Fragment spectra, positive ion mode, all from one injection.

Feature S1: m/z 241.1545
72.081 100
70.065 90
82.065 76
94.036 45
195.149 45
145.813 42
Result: The ion is C12H21N2O3+. It comes off at 1078 s. Energy setting: 50.
Assigned peaks: 70.065 = C4H8N+; 72.081 = C4H10N+; 82.065 = C5H8N+; 195.149 = C11H19N2O+ (loss of CH2O2)

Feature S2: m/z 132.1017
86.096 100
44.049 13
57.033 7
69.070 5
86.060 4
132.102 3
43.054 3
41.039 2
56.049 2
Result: Level 3: C6H13NO2 | [M+H]+ | Leucine or isomer | CC(C)CC(N)C(=O)O Alternative with the same formula: Norleucine (CCCCC(N)C(=O)O). Class: Organic acids and derivatives > Carboxylic acids and derivatives. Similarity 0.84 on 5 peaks. It comes off at 1078 s. Energy setting: 50.
Assigned peaks: 41.039 = C3H5+ (loss of C3H9NO2); 43.054 = C3H7+ (loss of C3H7NO2); 44.049 = C2H6N+ (loss of C4H8O2); 69.070 = C5H9+ (loss of CH5NO2); 86.096 = C5H12N+ (loss of CH2O2); 132.102 = C6H14NO2+ (precursor)

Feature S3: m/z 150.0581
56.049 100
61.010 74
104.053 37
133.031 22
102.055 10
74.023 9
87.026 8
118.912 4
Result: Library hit: Methionine; C5H11NO2S; [M+H]+; O=C(O)C(N)CCSC. No standard was run, so an isomer is possible. Compound class: Organic acids and derivatives / Carboxylic acids and derivatives. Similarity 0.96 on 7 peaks. It comes off at 1078 s. Energy setting: 50.
Assigned peaks: 56.049 = C3H6N+ (loss of C2H6O2S); 61.010 = C2H5S+ (loss of C3H7NO2); 74.023 = C2H4NO2+ (loss of C3H8S); 87.026 = C4H7S+ (loss of CH5NO2); 102.055 = C4H8NO2+ (loss of CH4S); 104.053 = C4H10NS+ (loss of CH2O2); 133.031 = C5H9O2S+ (loss of NH3)

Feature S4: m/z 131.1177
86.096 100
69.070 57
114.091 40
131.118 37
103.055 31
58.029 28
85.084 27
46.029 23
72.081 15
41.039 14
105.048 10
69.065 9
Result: C6H15N2O+; most likely C6H14N2O as [M+H]+. No structure assigned. Class: Carboxylic acids and derivatives. It comes off at 1078 s. Energy setting: 50.
Assigned peaks: 41.039 = C3H5+ (loss of C3H10N2O); 46.029 = CH4NO+ (loss of C5H11N); 58.029 = C2H4NO+ (loss of C4H11N); 69.070 = C5H9+ (loss of CH6N2O); 72.081 = C4H10N+ (loss of C2H5NO); 86.096 = C5H12N+ (loss of CH3NO); 114.091 = C6H12NO+ (loss of NH3); 131.118 = C6H15N2O+ (precursor)
Possible structures for C6H14N2O [M+H]+ (probability): N-(5-aminopentyl)formamide, NCCCCCNC=O 45%; none of these 55%

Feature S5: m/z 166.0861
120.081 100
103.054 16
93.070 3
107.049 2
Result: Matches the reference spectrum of Phenylalanine. Formula C9H11NO2, ion [M+H]+, structure c1ccccc1CC(N)C(=O)O. Regioisomers cannot be ruled out by MS2. Class: Organic acids and derivatives > Carboxylic acids and derivatives. It comes off at 1079 s. Energy setting: 50.
Assigned peaks: 93.070 = C7H9+ (loss of C2H3NO2); 103.054 = C8H7+ (loss of CH5NO2); 107.049 = C7H7O+ (loss of C2H5NO); 120.081 = C8H10N+ (loss of CH2O2)

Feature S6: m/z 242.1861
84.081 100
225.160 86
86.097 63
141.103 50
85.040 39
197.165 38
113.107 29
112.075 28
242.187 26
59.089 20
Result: C12H24N3O2+; most likely C12H23N3O2 as [M+H]+. No structure assigned. It comes off at 1079 s. Energy setting: 50.
Assigned peaks: 84.081 = C5H10N+; 85.040 = C3H5N2O+; 86.097 = C5H12N+; 112.075 = C6H10NO+; 113.107 = C6H13N2+; 141.103 = C7H13N2O+; 197.165 = C11H21N2O+ (loss of CH3NO); 225.160 = C12H21N2O2+ (loss of NH3); 242.187 = C12H24N3O2+ (precursor)
Possible structures for C12H23N3O2 [M+H]+ (probability): 3-(4-aminobutyl)-6-(2-methylpropyl)piperazine-2,5-dione, CC(C)CC1NC(=O)C(CCCCN)NC1=O 34%; 3-(4-aminobutyl)-6-[(2S)-butan-2-yl]piperazine-2,5-dione, CCC(C)C1NC(=O)C(CCCCN)NC1=O (in silico) 12%; none of these 54%

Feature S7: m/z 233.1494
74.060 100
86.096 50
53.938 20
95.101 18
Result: C10H21N2O4+; most likely C10H20N2O4 as [M+H]+. No structure assigned. Class: Carboxylic acids and derivatives. It comes off at 1079 s. Energy setting: 50.
Assigned peaks: 74.060 = C3H8NO+; 86.096 = C5H12N+
Possible structures for C10H20N2O4 [M+H]+ (probability): Thr-Ile, CCC(C)C(NC(=O)C(N)C(C)O)C(=O)O 5%; 2-[(3-amino-2-hydroxybutanoyl)amino]-4-methylpentanoic acid, CC(C)CC(NC(=O)C(O)C(C)N)C(=O)O 3%; CCC(C)C(NC(=O)C(N)CCO)C(=O)O (in silico) 3%; none of these 89%

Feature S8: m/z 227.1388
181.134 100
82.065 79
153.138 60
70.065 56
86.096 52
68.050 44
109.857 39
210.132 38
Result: C11H19N2O3+; most likely C11H18N2O3 as [M+H]+. No structure assigned. Class: Carboxylic acids and derivatives. It comes off at 1079 s. Energy setting: 50.
Assigned peaks: 68.050 = C4H6N+; 70.065 = C4H8N+; 82.065 = C5H8N+; 86.096 = C5H12N+; 153.138 = C9H17N2+ (loss of C2H2O3); 181.134 = C10H17N2O+ (loss of CH2O2)

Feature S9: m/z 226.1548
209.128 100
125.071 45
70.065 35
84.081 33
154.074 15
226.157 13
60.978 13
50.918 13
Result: C11H20N3O2+; most likely C11H19N3O2 as [M+H]+. No structure assigned. Class: Carboxylic acids and derivatives. It comes off at 1079 s. Energy setting: 50.
Assigned peaks: 70.065 = C4H8N+; 84.081 = C5H10N+; 125.071 = C6H9N2O+; 154.074 = C7H10N2O2+•; 209.128 = C11H17N2O2+ (loss of NH3); 226.157 = C11H20N3O2+ (precursor)
Possible structures for C11H19N3O2 [M+H]+ (probability): NCCCCC1NC(=O)C2CCCN2C1=O 30%; none of these 70%

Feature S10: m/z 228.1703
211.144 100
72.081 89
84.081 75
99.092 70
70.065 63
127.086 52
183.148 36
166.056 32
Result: The ion is C11H22N3O2+. It comes off at 1079 s. Energy setting: 50.
Assigned peaks: 70.065 = C4H8N+; 72.081 = C4H10N+; 84.081 = C5H10N+; 99.092 = C5H11N2+; 127.086 = C6H11N2O+; 211.144 = C11H19N2O2+ (loss of NH3)

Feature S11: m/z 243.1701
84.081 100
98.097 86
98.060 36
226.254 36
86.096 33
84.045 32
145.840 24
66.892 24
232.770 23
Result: The ion is C12H23N2O3+. Class: Carboxylic acids and derivatives. It comes off at 1080 s. Energy setting: 50.
Assigned peaks: 84.045 = C4H6NO+; 84.081 = C5H10N+; 86.096 = C5H12N+; 98.060 = C5H8NO+; 98.097 = C6H12N+

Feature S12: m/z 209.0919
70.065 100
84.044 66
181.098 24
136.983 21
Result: The ion is C10H13N2O3+. Class: Carboxylic acids and derivatives. It comes off at 1080 s. Energy setting: 50.
Assigned peaks: 70.065 = C4H8N+; 84.044 = C4H6NO+; 181.098 = C9H13N2O2+ (loss of CO)
Possible structures for C10H14N2O4 [M+H-H2O]+ (probability): PyroGlu-Pro, O=C1CCC(C(=O)N2CCCC2C(=O)O)N1 15%; none of these 85%

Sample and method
Species: Escherichia coli
Mass spectrometer: Thermo Orbitrap Exploris 240
Dose: 4x MIC
Strain: clinical isolate
Time: 4 h
Material: culture supernatant
Study: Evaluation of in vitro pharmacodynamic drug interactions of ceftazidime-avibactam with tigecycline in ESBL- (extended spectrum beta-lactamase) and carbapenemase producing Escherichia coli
